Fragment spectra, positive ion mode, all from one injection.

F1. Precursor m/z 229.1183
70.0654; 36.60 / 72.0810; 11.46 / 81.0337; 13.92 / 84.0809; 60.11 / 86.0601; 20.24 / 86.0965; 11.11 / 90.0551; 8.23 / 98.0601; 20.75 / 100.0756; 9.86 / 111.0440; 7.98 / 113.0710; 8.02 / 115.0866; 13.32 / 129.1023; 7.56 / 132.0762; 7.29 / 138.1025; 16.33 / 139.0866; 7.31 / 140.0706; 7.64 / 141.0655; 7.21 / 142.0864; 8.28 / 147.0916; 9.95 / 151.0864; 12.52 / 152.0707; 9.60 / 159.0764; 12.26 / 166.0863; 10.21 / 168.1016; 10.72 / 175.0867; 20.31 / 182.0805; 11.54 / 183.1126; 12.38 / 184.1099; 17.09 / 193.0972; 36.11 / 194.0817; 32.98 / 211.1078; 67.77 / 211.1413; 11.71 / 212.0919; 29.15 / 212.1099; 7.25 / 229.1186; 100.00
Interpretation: Ion formula C10H17N2O4+; adduct and structure open. Observed at 28 s.
Assigned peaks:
  229.1186 C10H17N2O4+ precursor
  212.0919 C10H14NO4+ (NH3 lost)
  211.1078 C10H15N2O3+ (H2O lost)
  194.0817 C10H12NO3+ (H2O + NH3 lost)
  193.0972 C10H13N2O2+ (2 H2O lost)
  183.1126 C9H15N2O2+ (CH2O2 lost)
  182.0805 C9H12NO3+ (CH5NO lost)
  175.0867 C10H11N2O+ (3 H2O lost)
  168.1016 C9H14NO2+ (CH3NO2 lost)
  166.0863 C9H12NO2+ (CH5NO2 lost)
  159.0764 C6H11N2O3+ (C4H6O lost)
  152.0707 C8H10NO2+ (C2H7NO2 lost)
  151.0864 C8H11N2O+ (C2H6O3 lost)
  147.0916 C9H11N2+ (CH6O4 lost)
  142.0864 C7H12NO2+ (C3H5NO2 lost)
  141.0655 C6H9N2O2+ (C4H8O2 lost)
  140.0706 C7H10NO2+ (C3H7NO2 lost)
  139.0866 C7H11N2O+ (C3H6O3 lost)
  129.1023 C6H13N2O+
  115.0866 C5H11N2O+
  113.0710 C5H9N2O+
  111.0440 C6H7O2+
  100.0756 C5H10NO+
  98.0601 C5H8NO+
  90.0551 C3H8NO2+
  86.0965 C5H12N+
  86.0601 C4H8NO+
  84.0809 C5H10N+
  81.0337 C5H5O+
  72.0810 C4H10N+
  70.0654 C4H8N+

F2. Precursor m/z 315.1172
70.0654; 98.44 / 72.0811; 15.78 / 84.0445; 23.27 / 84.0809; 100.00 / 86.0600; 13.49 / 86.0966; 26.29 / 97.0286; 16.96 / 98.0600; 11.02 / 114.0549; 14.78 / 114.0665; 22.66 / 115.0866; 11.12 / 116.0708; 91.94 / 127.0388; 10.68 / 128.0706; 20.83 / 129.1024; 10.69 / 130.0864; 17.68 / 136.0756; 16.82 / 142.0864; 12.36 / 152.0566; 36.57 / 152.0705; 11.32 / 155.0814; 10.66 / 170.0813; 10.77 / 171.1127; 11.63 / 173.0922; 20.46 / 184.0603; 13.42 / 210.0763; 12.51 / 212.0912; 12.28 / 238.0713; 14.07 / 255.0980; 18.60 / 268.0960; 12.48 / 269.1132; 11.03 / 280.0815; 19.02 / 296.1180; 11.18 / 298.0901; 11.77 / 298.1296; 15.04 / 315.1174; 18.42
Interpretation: Ion formula C13H19N2O7+; adduct and structure open. This ion alone may not settle the call. Observed at 28 s.
Assigned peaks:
  315.1174 C13H19N2O7+ precursor
  280.0815 C13H14NO6+ (H2O + NH3 lost)
  269.1132 C12H17N2O5+ (CH2O2 lost)
  255.0980 C11H15N2O5+ (C2H4O2 lost)
  238.0713 C11H12NO5+ (C2H7NO2 lost)
  212.0912 C10H14NO4+
  210.0763 C10H12NO4+
  184.0603 C8H10NO4+
  173.0922 C7H13N2O3+
  171.1127 C8H15N2O2+
  170.0813 C8H12NO3+
  155.0814 C7H11N2O2+
  152.0705 C8H10NO2+
  142.0864 C7H12NO2+
  136.0756 C8H10NO+
  130.0864 C6H12NO2+
  129.1024 C6H13N2O+
  128.0706 C6H10NO2+
  127.0388 C6H7O3+
  116.0708 C5H10NO2+
  115.0866 C5H11N2O+
  114.0549 C5H8NO2+
  98.0600 C5H8NO+
  97.0286 C5H5O2+
  86.0966 C5H12N+
  86.0600 C4H8NO+
  84.0809 C5H10N+
  84.0445 C4H6NO+
  72.0811 C4H10N+
  70.0654 C4H8N+

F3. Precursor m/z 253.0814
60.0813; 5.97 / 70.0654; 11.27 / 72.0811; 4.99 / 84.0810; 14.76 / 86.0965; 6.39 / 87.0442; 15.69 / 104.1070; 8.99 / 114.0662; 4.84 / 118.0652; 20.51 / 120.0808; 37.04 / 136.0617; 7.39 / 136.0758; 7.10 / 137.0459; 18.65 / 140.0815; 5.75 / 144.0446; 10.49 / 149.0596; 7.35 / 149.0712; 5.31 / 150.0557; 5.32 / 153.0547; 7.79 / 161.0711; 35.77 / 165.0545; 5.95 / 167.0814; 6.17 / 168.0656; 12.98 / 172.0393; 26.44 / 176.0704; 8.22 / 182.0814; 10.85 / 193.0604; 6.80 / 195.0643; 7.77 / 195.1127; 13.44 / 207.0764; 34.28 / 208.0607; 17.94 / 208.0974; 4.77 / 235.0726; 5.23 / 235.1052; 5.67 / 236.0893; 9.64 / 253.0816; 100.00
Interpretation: Likely formula C11H12N2O5 ([M+H]+, ion C11H13N2O5+). Observed at 29 s.
Assigned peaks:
  253.0816 C11H13N2O5+ precursor
  235.0726 C11H11N2O4+ (H2O lost)
  208.0607 C10H10NO4+ (CH3NO lost)
  207.0764 C10H11N2O3+ (CH2O2 lost)
  195.0643 C10H11O4+ (CH2N2O lost)
  193.0604 C9H9N2O3+ (C2H4O2 lost)
  182.0814 C9H12NO3+ (C2HNO2 lost)
  176.0704 C10H10NO2+ (CH3NO3 lost)
  172.0393 C10H6NO2+ (CH7NO3 lost)
  168.0656 C8H10NO3+ (C3H3NO2 lost)
  167.0814 C8H11N2O2+ (C3H2O3 lost)
  165.0545 C9H9O3+ (C2H4N2O2 lost)
  161.0711 C9H9N2O+ (C2H4O4 lost)
  153.0547 C8H9O3+
  150.0557 C8H8NO2+
  149.0712 C8H9N2O+
  149.0596 C9H9O2+
  144.0446 C9H6NO+
  136.0758 C8H10NO+
  120.0808 C8H10N+
  118.0652 C8H8N+
  87.0442 C4H7O2+
  84.0810 C5H10N+
  70.0654 C4H8N+

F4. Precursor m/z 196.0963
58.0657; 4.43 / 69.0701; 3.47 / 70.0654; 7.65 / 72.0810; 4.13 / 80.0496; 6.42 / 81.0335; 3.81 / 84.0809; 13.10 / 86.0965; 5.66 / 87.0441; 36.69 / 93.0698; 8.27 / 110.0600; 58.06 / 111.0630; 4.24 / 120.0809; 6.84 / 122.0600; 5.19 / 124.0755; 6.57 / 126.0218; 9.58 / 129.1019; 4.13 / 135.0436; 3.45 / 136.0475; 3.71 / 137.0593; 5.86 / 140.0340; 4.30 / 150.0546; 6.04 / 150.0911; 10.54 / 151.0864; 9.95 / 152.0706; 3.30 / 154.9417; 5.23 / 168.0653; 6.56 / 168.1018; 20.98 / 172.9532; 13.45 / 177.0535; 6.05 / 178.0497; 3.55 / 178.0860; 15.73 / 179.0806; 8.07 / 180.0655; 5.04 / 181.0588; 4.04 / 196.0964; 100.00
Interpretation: Likely formula C10H13NO3 ([M+H]+, ion C10H14NO3+). Observed at 31 s.
Assigned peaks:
  196.0964 C10H14NO3+ precursor
  180.0655 C9H10NO3+ (CH4 lost)
  178.0860 C10H12NO2+ (H2O lost)
  168.1018 C9H14NO2+ (CO lost)
  168.0653 C8H10NO3+ (C2H4 lost)
  152.0706 C8H10NO2+ (C2H4O lost)
  150.0911 C9H12NO+ (CH2O2 lost)
  150.0546 C8H8NO2+ (C2H6O lost)
  140.0340 C6H6NO3+ (C4H8 lost)
  137.0593 C8H9O2+ (C2H5NO lost)
  135.0436 C8H7O2+ (C2H7NO lost)
  124.0755 C7H10NO+ (C3H4O2 lost)
  122.0600 C7H8NO+ (C3H6O2 lost)
  120.0809 C8H10N+ (C2H4O3 lost)
  110.0600 C6H8NO+ (C4H6O2 lost)
  93.0698 C7H9+
  87.0441 C4H7O2+
  84.0809 C5H10N+
  81.0335 C5H5O+
  80.0496 C5H6N+
  72.0810 C4H10N+
  70.0654 C4H8N+
  69.0701 C5H9+
  58.0657 C3H8N+

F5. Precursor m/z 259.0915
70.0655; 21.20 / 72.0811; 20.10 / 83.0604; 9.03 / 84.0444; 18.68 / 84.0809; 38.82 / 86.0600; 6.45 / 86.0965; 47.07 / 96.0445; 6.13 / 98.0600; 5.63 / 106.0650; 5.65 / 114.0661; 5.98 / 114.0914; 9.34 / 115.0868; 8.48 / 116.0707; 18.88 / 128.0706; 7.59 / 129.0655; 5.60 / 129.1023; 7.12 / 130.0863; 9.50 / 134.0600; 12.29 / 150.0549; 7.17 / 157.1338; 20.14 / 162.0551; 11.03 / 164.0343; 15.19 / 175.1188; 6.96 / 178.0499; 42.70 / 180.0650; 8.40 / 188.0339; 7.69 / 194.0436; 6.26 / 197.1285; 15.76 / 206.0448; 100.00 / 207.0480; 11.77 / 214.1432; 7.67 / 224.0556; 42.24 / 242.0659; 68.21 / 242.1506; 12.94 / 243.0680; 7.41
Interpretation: Ion formula C10H15N2O6+; adduct and structure open. Observed at 32 s.
Assigned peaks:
  242.0659 C10H12NO6+ (NH3 lost)
  224.0556 C10H10NO5+ (H2O + NH3 lost)
  206.0448 C10H8NO4+ (2 H2O + NH3 lost)
  194.0436 C9H8NO4+ (CH7NO2 lost)
  188.0339 C10H6NO3+ (H9NO3 lost)
  180.0650 C9H10NO3+ (CH5NO3 lost)
  178.0499 C9H8NO3+ (CH7NO3 lost)
  164.0343 C8H6NO3+ (C2H9NO3 lost)
  162.0551 C9H8NO2+ (CH7NO4 lost)
  150.0549 C8H8NO2+
  134.0600 C8H8NO+
  130.0863 C6H12NO2+
  129.1023 C6H13N2O+
  129.0655 C5H9N2O2+
  128.0706 C6H10NO2+
  116.0707 C5H10NO2+
  115.0868 C5H11N2O+
  114.0914 C6H12NO+
  106.0650 C7H8N+
  98.0600 C5H8NO+
  96.0445 C5H6NO+
  86.0965 C5H12N+
  86.0600 C4H8NO+
  84.0809 C5H10N+
  84.0444 C4H6NO+
  83.0604 C4H7N2+
  72.0811 C4H10N+
  70.0655 C4H8N+

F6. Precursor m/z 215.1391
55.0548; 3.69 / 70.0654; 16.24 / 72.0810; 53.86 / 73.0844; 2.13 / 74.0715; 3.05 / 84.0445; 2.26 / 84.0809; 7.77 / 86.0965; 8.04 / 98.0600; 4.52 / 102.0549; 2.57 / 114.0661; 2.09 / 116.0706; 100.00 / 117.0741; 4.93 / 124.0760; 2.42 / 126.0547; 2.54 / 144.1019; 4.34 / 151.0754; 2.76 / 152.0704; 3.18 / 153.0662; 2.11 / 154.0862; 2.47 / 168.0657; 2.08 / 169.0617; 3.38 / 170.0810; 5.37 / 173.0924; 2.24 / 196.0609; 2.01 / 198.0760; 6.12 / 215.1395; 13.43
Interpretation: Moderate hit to Valylproline, CC(C)C(N)C(=O)N1CCCC1C(=O)O; C10H18N2O3 as [M+H]+. The formula is firmer than the structure. (Organic acids and derivatives / Carboxylic acids and derivatives). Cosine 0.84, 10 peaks. Observed at 33 s.
Assigned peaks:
  215.1395 C10H19N2O3+ precursor
  170.0810 C8H12NO3+ (C2H7N lost)
  152.0704 C8H10NO2+ (C2H9NO lost)
  116.0706 C5H10NO2+ (C5H9NO lost)
  86.0965 C5H12N+
  84.0809 C5H10N+
  84.0445 C4H6NO+
  72.0810 C4H10N+
  70.0654 C4H8N+
  55.0548 C4H7+

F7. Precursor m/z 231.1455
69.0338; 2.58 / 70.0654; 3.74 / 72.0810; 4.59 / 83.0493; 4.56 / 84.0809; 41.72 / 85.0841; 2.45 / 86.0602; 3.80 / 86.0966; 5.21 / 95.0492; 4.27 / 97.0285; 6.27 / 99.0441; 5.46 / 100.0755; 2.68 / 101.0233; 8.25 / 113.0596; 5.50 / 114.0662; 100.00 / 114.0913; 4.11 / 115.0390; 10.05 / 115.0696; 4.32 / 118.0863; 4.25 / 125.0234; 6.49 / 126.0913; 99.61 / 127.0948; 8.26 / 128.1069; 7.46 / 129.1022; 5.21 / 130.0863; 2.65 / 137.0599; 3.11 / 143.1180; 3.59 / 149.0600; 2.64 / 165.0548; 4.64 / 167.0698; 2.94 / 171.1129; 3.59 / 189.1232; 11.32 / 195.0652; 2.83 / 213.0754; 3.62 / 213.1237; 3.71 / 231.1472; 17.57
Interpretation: Likely formula C9H18N4O3 ([M+H]+, ion C9H19N4O3+). Likely class: Carboxylic acids and derivatives. Observed at 33 s.
Candidates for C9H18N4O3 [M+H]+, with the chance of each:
  CC(C)C(NC(=O)CN(C)C(=N)N)C(=O)O (0.11)
  2-acetamido-6-(diaminomethylideneamino)hexanoic acid, CC(=O)NC(CCCCN=C(N)N)C(=O)O (0.07)
  CC(NC(=N)N)C(=O)NC(C(=O)O)C(C)C (in silico) (0.03)
  other (0.79)
Assigned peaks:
  231.1472 C9H19N4O3+ precursor
  189.1232 C8H17N2O3+ (CH2N2 lost)
  129.1022 C6H13N2O+
  128.1069 C7H14NO+
  126.0913 C7H12NO+
  125.0234 C6H5O3+
  118.0863 C5H12NO2+
  115.0390 C5H7O3+
  114.0913 C6H12NO+
  114.0662 C4H8N3O+
  113.0596 C6H9O2+
  101.0233 C4H5O3+
  99.0441 C5H7O2+
  97.0285 C5H5O2+
  95.0492 C6H7O+
  86.0966 C5H12N+
  84.0809 C5H10N+
  83.0493 C5H7O+
  72.0810 C4H10N+

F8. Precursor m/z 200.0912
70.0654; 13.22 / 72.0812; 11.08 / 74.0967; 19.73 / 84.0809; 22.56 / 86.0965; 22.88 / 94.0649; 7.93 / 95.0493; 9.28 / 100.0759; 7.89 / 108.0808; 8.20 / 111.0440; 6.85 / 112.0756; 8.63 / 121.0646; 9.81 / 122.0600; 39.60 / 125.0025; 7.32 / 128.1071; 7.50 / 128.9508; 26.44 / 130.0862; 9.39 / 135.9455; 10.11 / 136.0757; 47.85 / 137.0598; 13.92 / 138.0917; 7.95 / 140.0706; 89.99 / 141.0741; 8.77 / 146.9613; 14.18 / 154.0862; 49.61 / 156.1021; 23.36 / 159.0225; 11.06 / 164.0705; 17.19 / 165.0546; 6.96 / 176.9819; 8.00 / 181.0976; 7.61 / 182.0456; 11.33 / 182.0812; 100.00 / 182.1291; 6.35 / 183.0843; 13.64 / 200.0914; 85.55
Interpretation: Ion formula C9H14NO4+; adduct and structure open. Observed at 34 s.
Assigned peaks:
  200.0914 C9H14NO4+ precursor
  182.0812 C9H12NO3+ (H2O lost)
  165.0546 C9H9O3+ (H2O + NH3 lost)
  164.0705 C9H10NO2+ (2 H2O lost)
  156.1021 C8H14NO2+ (CO2 lost)
  154.0862 C8H12NO2+ (CH2O2 lost)
  140.0706 C7H10NO2+ (C2H4O2 lost)
  138.0917 C8H12NO+ (CH2O3 lost)
  137.0598 C8H9O2+ (CH5NO2 lost)
  136.0757 C8H10NO+ (CH2O2 + H2O lost)
  130.0862 C6H12NO2+ (C3H2O2 lost)
  128.1071 C7H14NO+ (C2O3 lost)
  122.0600 C7H8NO+ (C2H6O3 lost)
  121.0646 C8H9O+ (CH5NO3 lost)
  112.0756 C6H10NO+ (C3H4O3 lost)
  111.0440 C6H7O2+ (C3H7NO2 lost)
  108.0808 C7H10N+ (C2H4O4 lost)
  100.0759 C5H10NO+
  95.0493 C6H7O+
  94.0649 C6H8N+
  86.0965 C5H12N+
  84.0809 C5H10N+
  72.0812 C4H10N+
  70.0654 C4H8N+

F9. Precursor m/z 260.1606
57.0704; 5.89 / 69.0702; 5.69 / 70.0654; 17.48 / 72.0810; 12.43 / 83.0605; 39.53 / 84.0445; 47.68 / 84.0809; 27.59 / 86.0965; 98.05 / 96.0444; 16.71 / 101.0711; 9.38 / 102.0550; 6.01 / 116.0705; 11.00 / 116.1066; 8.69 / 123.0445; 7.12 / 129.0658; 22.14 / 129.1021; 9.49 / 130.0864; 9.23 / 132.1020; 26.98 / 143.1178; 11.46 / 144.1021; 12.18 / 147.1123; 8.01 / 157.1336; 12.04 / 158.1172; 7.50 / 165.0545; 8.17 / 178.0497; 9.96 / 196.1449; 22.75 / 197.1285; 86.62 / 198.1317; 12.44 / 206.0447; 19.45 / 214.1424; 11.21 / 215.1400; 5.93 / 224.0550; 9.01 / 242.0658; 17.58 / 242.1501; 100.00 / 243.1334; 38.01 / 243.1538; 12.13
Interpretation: Likely formula C11H21N3O4 ([M+H]+, ion C11H22N3O4+). Likely class: Carboxylic acids and derivatives. Observed at 34 s.
Candidates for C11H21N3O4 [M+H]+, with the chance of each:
  Gln-Ile, CCC(C)C(NC(=O)C(N)CCC(N)=O)C(=O)O (0.10)
  Gln-Leu, CC(C)CC(NC(=O)C(N)CCC(N)=O)C(=O)O (0.06)
  other (0.84)
Assigned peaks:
  243.1334 C11H19N2O4+ (NH3 lost)
  242.1501 C11H20N3O3+ (H2O lost)
  215.1400 C10H19N2O3+ (CH3NO lost)
  197.1285 C10H17N2O2+ (CH5NO2 lost)
  196.1449 C10H18N3O+ (CH2O2 + H2O lost)
  158.1172 C8H16NO2+
  157.1336 C8H17N2O+
  147.1123 C6H15N2O2+
  144.1021 C7H14NO2+
  143.1178 C7H15N2O+
  132.1020 C6H14NO2+
  130.0864 C6H12NO2+
  129.1021 C6H13N2O+
  129.0658 C5H9N2O2+
  123.0445 C7H7O2+
  116.1066 C6H14NO+
  116.0705 C5H10NO2+
  102.0550 C4H8NO2+
  101.0711 C4H9N2O+
  96.0444 C5H6NO+
  86.0965 C5H12N+
  84.0809 C5H10N+
  84.0445 C4H6NO+
  83.0605 C4H7N2+
  72.0810 C4H10N+
  70.0654 C4H8N+
  69.0702 C5H9+
  57.0704 C4H9+

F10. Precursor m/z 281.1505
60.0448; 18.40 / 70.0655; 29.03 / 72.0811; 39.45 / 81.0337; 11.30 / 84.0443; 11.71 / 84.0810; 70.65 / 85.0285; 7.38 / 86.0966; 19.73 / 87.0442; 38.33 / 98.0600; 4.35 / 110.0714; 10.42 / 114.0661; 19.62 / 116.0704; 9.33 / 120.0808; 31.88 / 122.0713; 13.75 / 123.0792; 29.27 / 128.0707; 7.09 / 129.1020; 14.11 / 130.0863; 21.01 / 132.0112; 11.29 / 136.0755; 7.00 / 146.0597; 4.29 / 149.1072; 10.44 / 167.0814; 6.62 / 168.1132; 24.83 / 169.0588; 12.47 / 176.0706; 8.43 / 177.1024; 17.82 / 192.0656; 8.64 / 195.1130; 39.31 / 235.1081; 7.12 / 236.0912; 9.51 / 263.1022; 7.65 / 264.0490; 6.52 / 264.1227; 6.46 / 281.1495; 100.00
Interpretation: Likely formula C14H20N2O4 ([M+H]+, ion C14H21N2O4+). Observed at 34 s.
Assigned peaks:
  281.1495 C14H21N2O4+ precursor
  264.1227 C14H18NO4+ (NH3 lost)
  236.0912 C12H14NO4+ (C2H7N lost)
  235.1081 C12H15N2O3+ (C2H6O lost)
  195.1130 C10H15N2O2+ (C4H6O2 lost)
  192.0656 C10H10NO3+ (C4H11NO lost)
  177.1024 C10H13N2O+
  176.0706 C10H10NO2+
  167.0814 C8H11N2O2+
  149.1072 C9H13N2+
  146.0597 C9H8NO+
  136.0755 C8H10NO+
  130.0863 C6H12NO2+
  129.1020 C6H13N2O+
  128.0707 C6H10NO2+
  120.0808 C8H10N+
  116.0704 C5H10NO2+
  98.0600 C5H8NO+
  87.0442 C4H7O2+
  86.0966 C5H12N+
  85.0285 C4H5O2+
  84.0810 C5H10N+
  84.0443 C4H6NO+
  81.0337 C5H5O+
  72.0811 C4H10N+
  70.0655 C4H8N+
  60.0448 C2H6NO+

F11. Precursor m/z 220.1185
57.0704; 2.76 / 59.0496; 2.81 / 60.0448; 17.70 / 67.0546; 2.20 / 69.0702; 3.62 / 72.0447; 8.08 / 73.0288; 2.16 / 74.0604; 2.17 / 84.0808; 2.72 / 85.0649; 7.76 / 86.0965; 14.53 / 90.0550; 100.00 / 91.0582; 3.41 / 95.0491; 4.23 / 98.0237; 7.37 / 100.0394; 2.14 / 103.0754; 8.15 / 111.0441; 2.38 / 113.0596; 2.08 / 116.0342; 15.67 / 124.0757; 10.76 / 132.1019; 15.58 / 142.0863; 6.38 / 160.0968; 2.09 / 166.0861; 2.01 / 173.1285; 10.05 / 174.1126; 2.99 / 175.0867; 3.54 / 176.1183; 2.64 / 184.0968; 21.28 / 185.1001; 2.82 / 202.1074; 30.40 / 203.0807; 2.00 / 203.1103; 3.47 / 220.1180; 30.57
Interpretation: [M+H]+ of C9H17NO5. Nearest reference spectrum pantothenic acid, CC(C)(CO)C(O)C(=O)NCCC(=O)O; the fit is partial, so an isomer is as likely. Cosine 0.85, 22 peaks. Observed at 35 s.
Assigned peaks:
  220.1180 C9H18NO5+ precursor
  202.1074 C9H16NO4+ (H2O lost)
  184.0968 C9H14NO3+ (2 H2O lost)
  174.1126 C8H16NO3+ (CH2O2 lost)
  166.0861 C9H12NO2+ (3 H2O lost)
  160.0968 C7H14NO3+ (C2H4O2 lost)
  142.0863 C7H12NO2+ (C2H6O3 lost)
  124.0757 C7H10NO+ (C2H8O4 lost)
  116.0342 C4H6NO3+
  113.0596 C6H9O2+
  103.0754 C5H11O2+
  100.0394 C4H6NO2+
  98.0237 C4H4NO2+
  95.0491 C6H7O+
  90.0550 C3H8NO2+
  86.0965 C5H12N+
  85.0649 C5H9O+
  73.0288 C3H5O2+
  72.0447 C3H6NO+
  69.0702 C5H9+
  67.0546 C5H7+
  59.0496 C3H7O+
  57.0704 C4H9+

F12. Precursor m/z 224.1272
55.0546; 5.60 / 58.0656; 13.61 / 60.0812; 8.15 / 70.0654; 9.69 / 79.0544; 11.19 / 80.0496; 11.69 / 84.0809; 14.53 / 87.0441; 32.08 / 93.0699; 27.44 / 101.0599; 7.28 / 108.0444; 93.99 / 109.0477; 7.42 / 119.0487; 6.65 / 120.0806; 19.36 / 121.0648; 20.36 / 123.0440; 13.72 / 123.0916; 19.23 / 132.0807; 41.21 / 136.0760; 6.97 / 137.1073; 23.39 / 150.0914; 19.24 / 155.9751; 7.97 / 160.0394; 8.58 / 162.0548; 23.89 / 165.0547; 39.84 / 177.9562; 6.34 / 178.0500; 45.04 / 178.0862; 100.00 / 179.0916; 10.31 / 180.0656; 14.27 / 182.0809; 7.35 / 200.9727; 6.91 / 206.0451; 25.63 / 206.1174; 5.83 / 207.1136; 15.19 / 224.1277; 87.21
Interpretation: Ion formula C12H18NO3+; adduct and structure open. Observed at 36 s.
Assigned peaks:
  224.1277 C12H18NO3+ precursor
  206.1174 C12H16NO2+ (H2O lost)
  182.0809 C9H12NO3+ (C3H6 lost)
  180.0656 C9H10NO3+ (C3H8 lost)
  178.0862 C10H12NO2+ (C2H6O lost)
  165.0547 C9H9O3+ (C3H9N lost)
  162.0548 C9H8NO2+ (C3H10O lost)
  150.0914 C9H12NO+ (C3H6O2 lost)
  136.0760 C8H10NO+ (C4H8O2 lost)
  132.0807 C9H10N+ (C3H8O3 lost)
  123.0440 C7H7O2+
  121.0648 C8H9O+
  120.0806 C8H10N+
  119.0487 C8H7O+
  108.0444 C6H6NO+
  101.0599 C5H9O2+
  93.0699 C7H9+
  87.0441 C4H7O2+
  84.0809 C5H10N+
  80.0496 C5H6N+
  79.0544 C6H7+
  70.0654 C4H8N+
  60.0812 C3H10N+
  58.0656 C3H8N+
  55.0546 C4H7+

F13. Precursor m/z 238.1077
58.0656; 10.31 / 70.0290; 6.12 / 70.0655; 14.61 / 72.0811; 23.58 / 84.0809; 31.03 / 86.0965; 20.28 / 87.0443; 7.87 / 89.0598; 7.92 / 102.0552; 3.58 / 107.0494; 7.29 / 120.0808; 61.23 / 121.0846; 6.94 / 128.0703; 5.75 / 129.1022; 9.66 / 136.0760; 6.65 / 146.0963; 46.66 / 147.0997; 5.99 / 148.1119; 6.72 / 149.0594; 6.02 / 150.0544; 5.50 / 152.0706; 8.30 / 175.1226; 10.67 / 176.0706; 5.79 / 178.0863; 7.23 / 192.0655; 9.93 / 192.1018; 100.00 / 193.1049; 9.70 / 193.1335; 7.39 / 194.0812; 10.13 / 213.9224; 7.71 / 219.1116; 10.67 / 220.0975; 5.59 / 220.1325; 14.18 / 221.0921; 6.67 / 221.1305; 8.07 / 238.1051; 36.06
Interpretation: Likely formula C12H15NO4 ([M+H]+, ion C12H16NO4+). Observed at 37 s.
Assigned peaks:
  238.1051 C12H16NO4+ precursor
  220.0975 C12H14NO3+ (H2O lost)
  194.0812 C10H12NO3+ (C2H4O lost)
  192.1018 C11H14NO2+ (CH2O2 lost)
  192.0655 C10H10NO3+ (C2H6O lost)
  178.0863 C10H12NO2+ (C2H4O2 lost)
  176.0706 C10H10NO2+ (C2H6O2 lost)
  152.0706 C8H10NO2+ (C4H6O2 lost)
  150.0544 C8H8NO2+ (C4H8O2 lost)
  149.0594 C9H9O2+ (C3H7NO2 lost)
  148.1119 C10H14N+ (C2H2O4 lost)
  146.0963 C10H12N+ (C2H4O4 lost)
  136.0760 C8H10NO+
  128.0703 C6H10NO2+
  120.0808 C8H10N+
  107.0494 C7H7O+
  89.0598 C4H9O2+
  87.0443 C4H7O2+
  86.0965 C5H12N+
  84.0809 C5H10N+
  72.0811 C4H10N+
  70.0655 C4H8N+
  70.0290 C3H4NO+
  58.0656 C3H8N+

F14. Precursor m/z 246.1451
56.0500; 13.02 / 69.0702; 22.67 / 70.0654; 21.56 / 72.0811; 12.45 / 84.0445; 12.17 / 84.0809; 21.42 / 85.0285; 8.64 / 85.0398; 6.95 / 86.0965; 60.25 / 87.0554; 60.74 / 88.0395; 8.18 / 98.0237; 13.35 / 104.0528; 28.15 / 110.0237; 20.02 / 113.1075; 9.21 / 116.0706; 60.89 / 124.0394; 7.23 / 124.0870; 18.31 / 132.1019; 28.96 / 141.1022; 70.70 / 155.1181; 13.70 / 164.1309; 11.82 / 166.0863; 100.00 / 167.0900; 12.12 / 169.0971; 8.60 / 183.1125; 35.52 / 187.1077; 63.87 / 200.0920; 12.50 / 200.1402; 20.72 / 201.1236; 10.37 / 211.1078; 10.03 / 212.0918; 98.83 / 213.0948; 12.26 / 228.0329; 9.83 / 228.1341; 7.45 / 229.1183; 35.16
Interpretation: Ion formula C10H20N3O4+; adduct and structure open. Likely class: Carboxylic acids and derivatives. Observed at 37 s.
Assigned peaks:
  229.1183 C10H17N2O4+ (NH3 lost)
  228.1341 C10H18N3O3+ (H2O lost)
  211.1078 C10H15N2O3+ (H2O + NH3 lost)
  201.1236 C9H17N2O3+ (CH3NO lost)
  200.1402 C9H18N3O2+ (CH2O2 lost)
  200.0920 C9H14NO4+ (CH6N2 lost)
  187.1077 C8H15N2O3+ (C2H5NO lost)
  183.1125 C9H15N2O2+ (CH5NO2 lost)
  169.0971 C8H13N2O2+ (C2H7NO2 lost)
  166.0863 C9H12NO2+ (CH8N2O2 lost)
  155.1181 C8H15N2O+ (C2H5NO3 lost)
  141.1022 C7H13N2O+
  132.1019 C6H14NO2+
  124.0870 C6H10N3+
  124.0394 C6H6NO2+
  116.0706 C5H10NO2+
  113.1075 C6H13N2+
  110.0237 C5H4NO2+
  98.0237 C4H4NO2+
  88.0395 C3H6NO2+
  87.0554 C3H7N2O+
  86.0965 C5H12N+
  85.0398 C3H5N2O+
  85.0285 C4H5O2+
  84.0809 C5H10N+
  84.0445 C4H6NO+
  72.0811 C4H10N+
  70.0654 C4H8N+
  69.0702 C5H9+
  56.0500 C3H6N+

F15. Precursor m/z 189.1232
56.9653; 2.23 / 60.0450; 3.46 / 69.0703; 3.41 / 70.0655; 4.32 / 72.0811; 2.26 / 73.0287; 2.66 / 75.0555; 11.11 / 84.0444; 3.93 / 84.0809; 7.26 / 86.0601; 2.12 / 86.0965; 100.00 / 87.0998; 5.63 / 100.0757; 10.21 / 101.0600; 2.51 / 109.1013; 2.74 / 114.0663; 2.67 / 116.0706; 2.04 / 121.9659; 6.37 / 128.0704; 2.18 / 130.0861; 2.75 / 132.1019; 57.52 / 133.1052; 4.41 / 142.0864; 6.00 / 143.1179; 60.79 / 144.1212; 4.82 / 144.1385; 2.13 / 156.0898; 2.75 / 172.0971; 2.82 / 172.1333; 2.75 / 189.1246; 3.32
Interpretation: Likely formula C8H16N2O3 ([M+H]+, ion C8H17N2O3+). Likely class: Carboxylic acids and derivatives. Observed at 38 s.
Candidates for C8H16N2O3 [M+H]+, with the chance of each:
  Gly-Ile, CCC(C)C(NC(=O)CN)C(=O)O (0.15)
  Gly-Leu, CC(C)CC(NC(=O)CN)C(=O)O (0.12)
  other (0.73)
Assigned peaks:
  189.1246 C8H17N2O3+ precursor
  143.1179 C7H15N2O+ (CH2O2 lost)
  142.0864 C7H12NO2+ (CH5NO lost)
  132.1019 C6H14NO2+ (C2H3NO lost)
  100.0757 C5H10NO+ (C3H7NO2 lost)
  86.0965 C5H12N+
  84.0809 C5H10N+
  75.0555 C2H7N2O+
  70.0655 C4H8N+

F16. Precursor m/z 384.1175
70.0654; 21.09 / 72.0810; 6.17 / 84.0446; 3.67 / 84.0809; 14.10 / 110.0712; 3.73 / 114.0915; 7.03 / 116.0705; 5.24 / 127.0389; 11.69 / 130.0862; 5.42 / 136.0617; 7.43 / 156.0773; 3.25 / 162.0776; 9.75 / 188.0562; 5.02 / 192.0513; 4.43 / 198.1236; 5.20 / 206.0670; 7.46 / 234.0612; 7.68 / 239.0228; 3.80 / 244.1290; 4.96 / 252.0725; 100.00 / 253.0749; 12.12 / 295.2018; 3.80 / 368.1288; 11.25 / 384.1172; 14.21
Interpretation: [M+H]+ of C14H17N5O8: S-N6-succinyladenosine, O=C(O)CC(Nc1ncnc2c1ncn2C1OC(CO)C(O)C1O)C(=O)O. Observed at 39 s.
Candidates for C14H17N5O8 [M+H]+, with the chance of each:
  S-N6-succinyladenosine, O=C(O)CC(Nc1ncnc2c1ncn2C1OC(CO)C(O)C1O)C(=O)O (0.91)
  other (0.09)
Assigned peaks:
  384.1172 C14H18N5O8+ precursor
  252.0725 C9H10N5O4+ from *n1cnc2c(NC(CC(=O)O)C(=O)O)ncnc21
  162.0776 C7H8N5+
  136.0617 C5H6N5+ protonated adenine
  130.0862 C6H12NO2+
  127.0389 C6H7O3+
  116.0705 C5H10NO2+
  114.0915 C6H12NO+
  84.0809 C5H10N+
  72.0810 C4H10N+
  70.0654 C4H8N+

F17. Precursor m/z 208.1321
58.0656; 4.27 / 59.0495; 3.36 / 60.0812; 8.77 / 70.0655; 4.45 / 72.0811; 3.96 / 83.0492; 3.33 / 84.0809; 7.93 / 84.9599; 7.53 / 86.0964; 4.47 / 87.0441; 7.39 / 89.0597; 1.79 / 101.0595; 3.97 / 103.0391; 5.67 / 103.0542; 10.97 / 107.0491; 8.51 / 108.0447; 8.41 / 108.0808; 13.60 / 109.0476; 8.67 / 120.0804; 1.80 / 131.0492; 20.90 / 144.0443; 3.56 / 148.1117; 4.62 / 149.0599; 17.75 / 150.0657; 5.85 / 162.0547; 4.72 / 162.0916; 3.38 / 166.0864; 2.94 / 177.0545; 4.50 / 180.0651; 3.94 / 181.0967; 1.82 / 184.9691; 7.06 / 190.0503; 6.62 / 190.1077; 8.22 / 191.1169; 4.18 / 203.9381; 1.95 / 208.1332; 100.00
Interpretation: Ion formula C12H18NO2+; adduct and structure open. Observed at 39 s.
Assigned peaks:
  208.1332 C12H18NO2+ precursor
  166.0864 C9H12NO2+ (C3H6 lost)
  162.0916 C10H12NO+ (C2H6O lost)
  149.0599 C9H9O2+ (C3H9N lost)
  148.1117 C10H14N+ (C2H4O2 lost)
  131.0492 C9H7O+ (C3H11NO lost)
  120.0804 C8H10N+ (C4H8O2 lost)
  108.0808 C7H10N+
  108.0447 C6H6NO+
  107.0491 C7H7O+
  103.0542 C8H7+
  101.0595 C5H9O2+
  87.0441 C4H7O2+
  86.0964 C5H12N+
  84.0809 C5H10N+
  83.0492 C5H7O+
  72.0811 C4H10N+
  70.0655 C4H8N+
  60.0812 C3H10N+
  59.0495 C3H7O+
  58.0656 C3H8N+

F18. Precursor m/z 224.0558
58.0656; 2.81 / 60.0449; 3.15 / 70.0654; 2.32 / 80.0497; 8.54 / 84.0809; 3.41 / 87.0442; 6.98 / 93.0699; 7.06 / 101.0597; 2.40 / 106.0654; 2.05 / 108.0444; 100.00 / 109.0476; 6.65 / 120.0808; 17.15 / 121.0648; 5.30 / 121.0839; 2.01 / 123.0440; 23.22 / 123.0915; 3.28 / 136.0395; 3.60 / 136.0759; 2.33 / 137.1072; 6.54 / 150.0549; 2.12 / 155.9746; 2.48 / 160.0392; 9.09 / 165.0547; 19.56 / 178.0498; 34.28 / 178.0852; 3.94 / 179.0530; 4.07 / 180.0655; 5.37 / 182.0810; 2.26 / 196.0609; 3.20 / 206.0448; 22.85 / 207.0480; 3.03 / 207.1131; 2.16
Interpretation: Likely formula C10H9NO5 ([M+H]+, ion C10H10NO5+). Observed at 39 s.
Candidates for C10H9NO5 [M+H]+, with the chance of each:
  O=Cc1ccc2n1C(CC(=O)O)C(=O)OC2 (in silico) (0.09)
  O=C1C=CC(=NC(CC(=O)O)C(=O)O)C=C1 (in silico) (0.04)
  other (0.87)
Assigned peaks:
  206.0448 C10H8NO4+ (H2O lost)
  180.0655 C9H10NO3+ (CO2 lost)
  178.0498 C9H8NO3+ (CH2O2 lost)
  165.0547 C9H9O3+ (CHNO2 lost)
  160.0392 C9H6NO2+ (CH2O2 + H2O lost)
  123.0440 C7H7O2+
  121.0648 C8H9O+
  108.0444 C6H6NO+
  93.0699 C7H9+
  87.0442 C4H7O2+
  80.0497 C5H6N+

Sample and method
Organism: Mus musculus
MS platform: Q Exactive
Preparation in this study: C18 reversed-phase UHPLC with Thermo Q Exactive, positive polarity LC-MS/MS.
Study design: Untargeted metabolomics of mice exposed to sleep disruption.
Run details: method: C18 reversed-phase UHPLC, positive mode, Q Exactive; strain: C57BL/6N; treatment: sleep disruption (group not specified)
Study: ONR MouseStudy
